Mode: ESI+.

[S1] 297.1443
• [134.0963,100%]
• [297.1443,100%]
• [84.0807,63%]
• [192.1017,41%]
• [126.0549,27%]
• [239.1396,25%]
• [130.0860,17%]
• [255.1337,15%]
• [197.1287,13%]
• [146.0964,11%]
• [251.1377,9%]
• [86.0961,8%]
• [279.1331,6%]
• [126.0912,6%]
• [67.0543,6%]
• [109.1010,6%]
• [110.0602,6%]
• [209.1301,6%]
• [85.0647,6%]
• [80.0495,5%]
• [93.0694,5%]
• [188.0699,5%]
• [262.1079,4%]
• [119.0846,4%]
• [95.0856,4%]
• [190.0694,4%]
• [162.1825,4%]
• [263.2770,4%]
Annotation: Best ion formula, uncertain: C14H21N2O5+. Confidence 0.55. Eluted at 244 s.
Assigned peaks: m/z 67.0543 C5H7+ | m/z 80.0495 C5H6N+ | m/z 84.0807 C5H10N+ | m/z 85.0647 C5H9O+ | m/z 86.0961 C5H12N+ | m/z 93.0694 C7H9+ | m/z 95.0856 C7H11+ | m/z 109.1010 C8H13+ | m/z 110.0602 C6H8NO+ | m/z 119.0846 C9H11+ | m/z 126.0549 C6H8NO2+ | m/z 126.0912 C7H12NO+ | m/z 130.0860 C6H12NO2+ | m/z 134.0963 C9H12N+ | m/z 146.0964 C10H12N+ | m/z 188.0699 C11H10NO2+ | m/z 192.1017 C11H14NO2+ | m/z 197.1287 C10H17N2O2+ | m/z 239.1396 C12H19N2O3+ | m/z 251.1377 C13H19N2O3+ | m/z 255.1337 C12H19N2O4+ | m/z 262.1079 C14H16NO4+ | m/z 279.1331 C14H19N2O4+ | m/z 297.1443 precursor

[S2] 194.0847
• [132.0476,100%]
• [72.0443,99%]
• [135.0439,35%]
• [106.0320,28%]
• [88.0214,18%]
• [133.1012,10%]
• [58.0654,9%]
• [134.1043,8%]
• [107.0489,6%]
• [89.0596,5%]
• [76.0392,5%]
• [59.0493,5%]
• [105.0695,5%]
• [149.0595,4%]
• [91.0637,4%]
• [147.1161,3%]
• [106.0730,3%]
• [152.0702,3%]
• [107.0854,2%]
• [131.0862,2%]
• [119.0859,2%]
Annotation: Ion C7H16NO3S+, likely [M+H]+ of C7H15NO3S; structure open. Confidence 0.93. Eluted at 244 s.
Chance of each structure for C7H15NO3S [M+H]+: CN(C)C(=S)OCCOCCO (in silico), p=0.10 | CC(OCCO)SC(=O)N(C)C (in silico), p=0.03 | not listed, p=0.87
Assigned peaks: m/z 58.0654 C3H8N+ | m/z 59.0493 C3H7O+ | m/z 72.0443 C3H6NO+ | m/z 76.0392 C2H6NO2+ | m/z 88.0214 C3H6NS+ | m/z 89.0596 C4H9O2+ | m/z 106.0320 C3H8NOS+ | m/z 107.0489 C7H7O+ | m/z 132.0476 C5H10NOS+

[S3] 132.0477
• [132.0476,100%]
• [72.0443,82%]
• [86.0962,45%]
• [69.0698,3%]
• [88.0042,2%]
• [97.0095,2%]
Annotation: Ion formula C5H10NOS+; adduct and structure open. May be an in-source fragment. Confidence 0.92. Eluted at 243 s.
Assigned peaks: m/z 72.0443 C3H6NO+ | m/z 132.0476 precursor

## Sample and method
Source: Mus musculus
MS platform: Q Exactive
Study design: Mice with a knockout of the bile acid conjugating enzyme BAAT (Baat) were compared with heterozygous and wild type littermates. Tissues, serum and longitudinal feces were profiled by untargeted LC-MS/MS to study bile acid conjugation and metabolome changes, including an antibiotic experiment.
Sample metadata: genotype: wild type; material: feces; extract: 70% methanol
Project: BAAT knockout mouse metabolome
MassIVE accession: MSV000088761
